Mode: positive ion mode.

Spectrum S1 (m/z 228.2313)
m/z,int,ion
228.2315,100,C14H30NO+ precursor
211.1686,10,
193.1579,37,
183.0776,10,
175.1476,64,
164.9815,8,
151.1478,17,C11H19+ (C3H11NO lost)
147.1163,12,
137.0956,13,
133.1006,14,
123.1163,12,C9H15+
123.0800,10,
119.0850,11,
111.0801,15,C7H11O+
109.1007,62,C8H13+
107.0851,9,C8H11+
97.1008,31,C7H13+
97.0645,13,C6H9O+
95.0852,79,C7H11+
93.0696,10,C7H9+
83.0852,44,C6H11+
81.0695,31,C6H9+
71.0852,11,C5H11+
71.0489,10,C4H7O+
69.0696,22,C5H9+
67.0540,13,C5H7+
57.0697,22,C4H9+
55.0540,13,C4H7+
ID: Ion formula C14H30NO+; adduct and structure open. Confidence 0.97. Elutes at 1730 s.

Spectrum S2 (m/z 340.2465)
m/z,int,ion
340.2456,7,C19H34NO4+ precursor
322.2362,3,
217.1949,4,
172.1411,4,
161.1317,7,C12H17+
135.1161,5,C10H15+
123.1163,4,
121.1007,6,C9H13+
120.0653,7,C4H10NO3+
109.1007,6,C8H13+
107.0851,4,
106.0494,100,C3H8NO3+
101.0593,6,C5H9O2+
97.0644,3,
95.0851,13,C7H11+
93.0697,3,
88.0390,11,C3H6NO2+
87.0437,14,C4H7O2+
83.0853,3,
81.0696,6,C6H9+
73.0281,15,C3H5O2+
69.0696,7,C5H9+
60.0441,14,C2H6NO+
59.0489,9,C3H7O+
ID: Ion C19H34NO4+, likely [M+H]+ of C19H33NO4; structure open. Likely class: Carboxylic acids and derivatives. Confidence 0.97. Elutes at 1754 s.

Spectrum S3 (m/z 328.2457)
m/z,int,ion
328.2504,4,C18H34NO4+ precursor
300.1249,5,
283.1741,5,
282.8826,9,
264.8721,19,
254.8879,3,
246.8614,4,
236.8773,3,
133.0853,11,
121.1009,3,
109.1008,5,C8H13+
106.0494,100,C3H8NO3+
98.9838,13,
97.1009,3,
95.0854,5,C7H11+
95.0156,8,
89.0593,14,
88.0390,9,C3H6NO2+
83.0852,4,C6H11+
81.0695,4,C6H9+
77.0050,3,
69.0696,5,C5H9+
60.0442,16,C2H6NO+
ID: Ion C18H34NO4+, likely [M+H]+ of C18H33NO4; structure open. Likely class: Carboxylic acids and derivatives. Confidence 0.98. Elutes at 1757 s.

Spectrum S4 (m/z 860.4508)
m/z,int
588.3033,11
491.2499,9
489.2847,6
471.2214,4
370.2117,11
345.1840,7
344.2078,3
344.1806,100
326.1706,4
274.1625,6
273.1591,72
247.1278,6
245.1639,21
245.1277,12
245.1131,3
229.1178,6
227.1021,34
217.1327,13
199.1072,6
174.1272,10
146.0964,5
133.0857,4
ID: Not annotated. Elutes at 1760 s.

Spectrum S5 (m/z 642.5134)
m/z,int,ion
233.1746,4,C12H25O4+
177.1117,16,C8H17O4+
175.1325,22,C9H19O3+
157.1223,8,C9H17O2+
147.1015,7,C7H15O3+
146.0932,6,
134.0888,5,
133.0855,52,C6H13O3+
129.0904,6,C7H13O2+
117.0906,81,C6H13O2+
115.0750,16,C6H11O2+
109.1010,6,C8H13+
109.0751,4,
107.0853,5,C8H11+
103.0751,11,C5H11O2+
102.0672,12,
101.0593,8,C5H9O2+
99.0802,8,C6H11O+
94.0695,6,
90.0627,7,
89.0593,100,C4H9O2+
87.0620,5,
87.0437,30,C4H7O2+
85.0645,6,C5H9O+
81.0695,9,C6H9+
73.0646,5,C4H9O+
73.0282,21,C3H5O2+
69.0696,9,C5H9+
ID: Ion C33H72NO10+, likely [M+NH4]+ of C33H68O10; structure open. Likely class: Organooxygen compounds. Confidence 0.96. Elutes at 1768 s.

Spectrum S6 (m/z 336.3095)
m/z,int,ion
319.2831,3,
151.0960,50,C6H15O4+
133.0855,28,
107.0698,5,C4H11O3+
99.1164,4,
90.0627,3,
89.0593,100,
87.0437,27,C4H7O2+
85.1008,19,C6H13+
71.0853,25,C5H11+
59.0489,13,C3H7O+
57.0697,27,C4H9+
ID: [M+NH4]+ of C18H38O4: Triethylene Glycol Monododecyl Ether, CCCCCCCCCCCCOCCOCCOCCO, or an isomer much like it. Likely class: Organooxygen compounds. Confidence 0.90. Elutes at 1789 s.
Ranked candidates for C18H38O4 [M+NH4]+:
Triethylene Glycol Monododecyl Ether, CCCCCCCCCCCCOCCOCCOCCO: 0.34
2-[2-[2-(10-methylundecoxy)ethoxy]ethoxy]ethanol, CC(C)CCCCCCCCCOCCOCCOCCO: 0.06
2-[2-[2-(3-methylundecoxy)ethoxy]ethoxy]ethanol, CCCCCCCCC(C)CCOCCOCCOCCO: 0.05
2-[2-[2-(9-methylundecoxy)ethoxy]ethoxy]ethanol, CCC(C)CCCCCCCCOCCOCCOCCO: 0.04
2-[2-[2-(5-methylundecoxy)ethoxy]ethoxy]ethanol, CCCCCCC(C)CCCCOCCOCCOCCO: 0.03
not listed: 0.48

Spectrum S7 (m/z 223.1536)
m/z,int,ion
207.1584,6,
207.1373,33,
207.1010,7,
189.1266,7,
179.1063,6,
149.0955,10,
137.0958,10,C9H13O+ (CH10O4 lost)
131.1062,17,C7H15O2+ (C3H8O3 lost)
127.0749,7,C7H11O2+ (C3H12O3 lost)
123.0801,7,C8H11O+
121.1008,6,C9H13+
117.0906,6,C6H13O2+
109.1007,6,C8H13+
109.0642,7,C7H9O+
107.0853,8,C8H11+
99.0800,10,C6H11O+
99.0436,12,C5H7O2+
95.0851,8,C7H11+
93.0696,6,C7H9+
81.0696,8,C6H9+
74.0679,5,
73.0645,100,C4H9O+
73.0281,10,C3H5O2+
71.0489,14,C4H7O+
69.0696,6,C5H9+
59.0489,23,C3H7O+
57.0697,10,C4H9+
57.0333,6,C3H5O+
ID: Ion C10H23O5+, likely [M+H]+ of C10H22O5; structure open. Confidence 0.99. Elutes at 1814 s.

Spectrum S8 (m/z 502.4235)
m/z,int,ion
299.0611,26,
219.1734,25,C15H23O+
203.1788,46,C15H23+
201.1638,36,C15H21+
161.1315,31,C12H17+
159.1163,36,C12H15+
155.1062,32,C9H15O2+
149.1323,25,C11H17+
147.1163,43,C11H15+
145.1008,43,C11H13+
143.1064,23,C8H15O2+
135.1164,39,C10H15+
133.1008,48,C10H13+
127.1114,48,C8H15O+
125.0956,24,C8H13O+
123.1165,52,C9H15+
121.1007,63,C9H13+
119.0851,81,C9H11+
109.1008,100,C8H13+
107.0851,65,C8H11+
105.0695,39,C8H9+
97.0644,24,C6H9O+
95.0852,69,C7H11+
93.0695,52,C7H9+
89.0594,27,
81.0696,78,C6H9+
69.0697,73,C5H9+
59.0489,24,C3H7O+
ID: Ion C32H56NO3+, likely [M+NH4]+ of C32H52O3; structure open. Confidence 0.93. Elutes at 1839 s.

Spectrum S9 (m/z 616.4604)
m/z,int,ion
233.1741,6,C12H25O4+
175.1323,27,C9H19O3+
157.1217,5,C9H17O2+
133.0854,7,C6H13O3+
118.0938,3,
117.0905,100,C6H13O2+
115.0749,18,C6H11O2+
101.0957,5,C6H13O+
99.0800,9,C6H11O+
89.0593,10,C4H9O2+
87.0437,5,C4H7O2+
ID: [M+NH4]+ of C30H62O11: PPG (10), CC(O)COC(C)COC(C)COC(C)COC(C)COC(C)COC(C)COC(C)COC(C)COC(C)CO, or an isomer much like it. Likely class: Organooxygen compounds. Confidence 0.93. Elutes at 1890 s.
Ranked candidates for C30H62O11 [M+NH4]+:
PPG (10), CC(O)COC(C)COC(C)COC(C)COC(C)COC(C)COC(C)COC(C)COC(C)COC(C)CO: 0.47
CC(O)COC(C)COC(C)COC(C)COC(C)COCC(C)OCC(C)OCC(C)OCC(C)OCC(C)O: 0.10
not listed: 0.43

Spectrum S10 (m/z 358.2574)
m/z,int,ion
331.2139,12,
322.2364,3,C19H32NO3+ (2 H2O lost)
313.2047,8,
287.1884,3,
173.1319,3,
147.1164,4,C11H15+
135.1164,6,C10H15+
133.1010,3,C10H13+
121.1007,5,C9H13+
109.1008,8,C8H13+
106.0495,100,C3H8NO3+
104.0702,3,
95.0851,7,C7H11+
93.0698,4,C7H9+
88.0390,8,C3H6NO2+
81.0696,4,C6H9+
69.0697,6,C5H9+
60.0442,17,C2H6NO+
58.0650,5,
57.0697,4,C4H9+
ID: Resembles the [M+H]+ spectrum of 3-hydroxyhexadecanoyl serine (CCCCCCCCCCCCCC(O)CC(=O)NC(CO)C(=O)O, m/z 360.2744); the precursor differs by -H2. Likely C19H35NO5, observed as [M+H]+. The scaffold is a hypothesis. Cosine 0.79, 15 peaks. Elutes at 1897 s.

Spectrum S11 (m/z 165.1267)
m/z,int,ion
165.1269,18,C11H17O+ precursor
147.1166,7,C11H15+ (H2O lost)
147.0801,7,
142.9666,7,
140.0293,3,
137.0957,7,C9H13O+ (C2H4 lost)
132.0616,4,
123.0992,13,
123.0800,14,C8H11O+ (C3H6 lost)
122.0960,66,
121.1007,3,
119.0850,7,C9H11+ (C2H6O lost)
109.1008,7,C8H13+ (C3H4O lost)
107.0851,7,C8H11+ (C3H6O lost)
106.0729,16,
105.0695,100,C8H9+ (C3H8O lost)
95.0852,6,C7H11+ (C4H6O lost)
90.0626,4,
89.0594,8,
83.9754,4,
81.0696,5,C6H9+ (C5H8O lost)
73.0646,14,C4H9O+ (C7H8 lost)
59.0490,11,C3H7O+
58.0730,4,
57.0698,6,C4H9+
46.0367,5,
45.0334,22,C2H5O+
43.0177,7,C2H3O+
ID: Ion C11H17O+, likely [M+H]+ of C11H16O; structure open. Confidence 0.90. Elutes at 1906 s.

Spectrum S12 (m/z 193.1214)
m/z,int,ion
193.1217,78,C12H17O2+ precursor
175.1474,25,
175.1112,20,C12H15O+ (H2O lost)
167.0551,8,
151.1113,10,C10H15O+ (C2H2O lost)
147.1164,16,C11H15+ (CH2O2 lost)
137.0592,8,C8H9O2+ (C4H8 lost)
135.1163,27,C10H15+ (C2H2O2 lost)
135.0801,8,C9H11O+ (C3H6O lost)
133.1006,23,C10H13+ (C2H4O2 lost)
123.1162,8,C9H15+ (C3H2O2 lost)
119.0852,13,C9H11+ (C3H6O2 lost)
109.1007,10,C8H13+ (C4H4O2 lost)
109.0644,7,C7H9O+ (C5H8O lost)
107.9595,7,
107.0852,9,C8H11+ (C4H6O2 lost)
105.0694,10,C8H9+ (C4H8O2 lost)
95.0852,9,C7H11+ (C5H6O2 lost)
93.0694,9,C7H9+
87.0437,13,C4H7O2+
84.9594,7,
81.0696,9,C6H9+
73.0281,12,C3H5O2+
69.0697,7,C5H9+
59.0489,100,C3H7O+
57.0697,22,C4H9+
57.0333,9,C3H5O+
46.0650,41,
ID: Ion formula C12H17O2+; adduct and structure open. Confidence 1.00. Elutes at 1908 s.

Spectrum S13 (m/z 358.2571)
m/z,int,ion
340.2475,6,C19H34NO4+ (H2O lost)
331.2146,5,
322.2369,5,C19H32NO3+ (2 H2O lost)
287.1882,3,
217.1947,3,C16H25+
135.1165,4,C10H15+
121.1011,3,C9H13+
109.1009,4,C8H13+
106.0495,100,C3H8NO3+
95.0853,7,C7H11+
88.0390,8,C3H6NO2+
81.0696,4,C6H9+
69.0698,4,C5H9+
60.0442,14,C2H6NO+
ID: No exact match. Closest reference: 3-hydroxyhexadecanoyl serine, CCCCCCCCCCCCCC(O)CC(=O)NC(CO)C(=O)O ([M+H]+ 360.2744), shifted by -2.0157 (-H2). So [M+H]+ of C19H35NO5. Most simply two fewer hydrogens (one more ring or double bond), position undetermined. The scaffold is a hypothesis. Elutes at 1939 s.

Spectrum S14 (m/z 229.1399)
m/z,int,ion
229.1404,100,C10H22NaO4+ precursor
193.1582,9,
193.1219,7,
181.0966,4,
175.1474,18,
164.9812,7,
151.1477,4,
151.1113,4,C10H15O+ (H7NaO3 lost)
147.1163,4,
137.0952,6,C9H13O+ (CH9NaO3 lost)
133.1007,5,C10H13+ (H9NaO4 lost)
123.1165,5,C9H15+
123.0796,4,C8H11O+
119.0851,5,C9H11+
111.0800,5,C7H11O+
110.1040,4,
109.1008,20,C8H13+
97.1008,8,C7H13+
97.0645,4,C6H9O+
95.0852,26,C7H11+
83.0852,15,C6H11+
81.0696,13,C6H9+
71.0853,6,C5H11+
69.0696,9,C5H9+
67.0540,7,C5H7+
60.0442,4,
57.0697,12,C4H9+
55.0540,6,C4H7+
ID: Ion C10H22NaO4+, likely [M+Na]+ of C10H22O4; structure open. Likely class: Organooxygen compounds. Another ion of the same compound would help confirm this. Confidence 0.91. Elutes at 1944 s.

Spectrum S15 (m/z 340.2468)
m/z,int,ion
340.2476,7,C19H34NO4+ precursor
323.1291,4,
322.2357,7,C19H32NO3+ (H2O lost)
217.1946,4,C16H25+
161.1320,3,C12H17+
135.1163,5,C10H15+
121.1007,6,C9H13+
109.1008,7,C8H13+
106.0495,100,C3H8NO3+
101.0593,4,
95.0852,9,C7H11+
89.0594,3,
88.0390,10,C3H6NO2+
87.0438,8,
83.0852,3,C6H11+
81.0695,8,C6H9+
74.0962,3,
73.0282,11,
69.0696,4,C5H9+
60.0442,17,C2H6NO+
59.0490,8,C3H7O+
57.0697,4,C4H9+
ID: Level 3: related to the [M+H-H2O]+ ion of 3-hydroxylauroyl serine, CCCCCCCCCC(O)CC(=O)NC(CO)C(=O)O, with +C4H6 (+54.0470 Da). That gives C19H34NO4+. The link is tentative. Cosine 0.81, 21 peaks. Elutes at 1949 s.

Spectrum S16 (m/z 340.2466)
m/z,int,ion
340.2472,4,C19H34NO4+ precursor
322.2363,4,C19H32NO3+ (H2O lost)
217.1944,4,C16H25+
135.1163,5,C10H15+
133.1006,3,C10H13+
121.1007,4,C9H13+
109.1008,5,C8H13+
107.0852,3,C8H11+
106.0495,100,C3H8NO3+
101.0594,4,
95.0852,11,C7H11+
88.0390,11,C3H6NO2+
87.0437,7,
81.0696,8,C6H9+
73.0282,7,
69.0696,3,C5H9+
67.0540,3,C5H7+
60.0442,19,C2H6NO+
59.0490,5,C3H7O+
ID: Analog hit: 3-hydroxylauroyl serine | CCCCCCCCCC(O)CC(=O)NC(CO)C(=O)O | [M+H-H2O]+ | delta +54.0470 | +C4H6. That gives C19H34NO4+. The link is tentative. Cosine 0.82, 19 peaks. Elutes at 2011 s.

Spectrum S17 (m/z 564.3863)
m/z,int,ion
203.1787,31,
175.1473,28,C13H19+
161.1319,26,C12H17+
159.1162,28,C12H15+
147.1164,39,C11H15+
145.1008,38,C11H13+
135.1161,32,C10H15+
133.1006,38,C10H13+
125.0957,35,C8H13O+
123.1163,42,C9H15+
123.0799,22,C8H11O+
121.1007,43,C9H13+
119.0851,64,C9H11+
109.1007,87,C8H13+
109.0643,28,C7H9O+
107.0851,64,C8H11+
105.0693,33,C8H9+
97.0643,28,C6H9O+
95.0851,68,C7H11+
95.0488,22,C6H7O+
93.0695,50,C7H9+
89.0594,27,
83.0487,29,C5H7O+
81.0696,100,C6H9+
79.0540,20,C6H7+
75.0438,31,
69.0696,66,C5H9+
67.0540,22,C5H7+
ID: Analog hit: alisol A 24-acetate | CC(=O)OC(C(O)CC(C)C1=C2CC(O)C3C4(C)CCC(=O)C(C)(C)C4CCC3(C)C2(C)CC1)C(C)(C)O | [M+NH4]+ | delta +13.9793 | +O -H2. Likely C32H50O7, observed as [M+NH4]+. The link is tentative. Elutes at 2040 s.

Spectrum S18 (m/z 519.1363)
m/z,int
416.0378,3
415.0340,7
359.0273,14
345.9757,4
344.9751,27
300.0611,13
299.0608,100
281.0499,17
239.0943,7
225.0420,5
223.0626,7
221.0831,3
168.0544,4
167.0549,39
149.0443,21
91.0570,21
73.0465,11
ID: No annotation. Elutes at 2048 s.

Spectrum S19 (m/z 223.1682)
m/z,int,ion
223.1682,10,C14H23O2+ precursor
209.0108,6,
208.0316,4,
207.0315,26,
205.1582,4,C14H21O+ (H2O lost)
205.1217,5,
195.1222,6,
194.1613,3,
167.1062,4,
163.1109,3,
151.0959,3,
149.0228,8,
137.0592,3,
133.0854,16,
131.1061,7,C7H15O2+ (C7H8 lost)
109.1007,3,
107.0851,4,
107.0697,3,
95.0850,3,
95.0488,3,
89.0593,63,
73.0645,40,C4H9O+
73.0281,100,C3H5O2+
59.0489,16,C3H7O+
57.0697,8,C4H9+
ID: Ion C14H23O2+, likely [M+H]+ of C14H22O2; structure open. Confidence 0.96. Elutes at 2051 s.

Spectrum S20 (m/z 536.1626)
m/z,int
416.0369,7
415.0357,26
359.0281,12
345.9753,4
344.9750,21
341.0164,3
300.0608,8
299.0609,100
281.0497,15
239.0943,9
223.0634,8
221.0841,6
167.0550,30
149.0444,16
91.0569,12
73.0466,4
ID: No confident match or formula. Elutes at 2072 s.

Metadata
Sample origin: Archangium primigenium
Acquired on: Orbitrap Fusion
Method: Orbitrap Fusion
Project: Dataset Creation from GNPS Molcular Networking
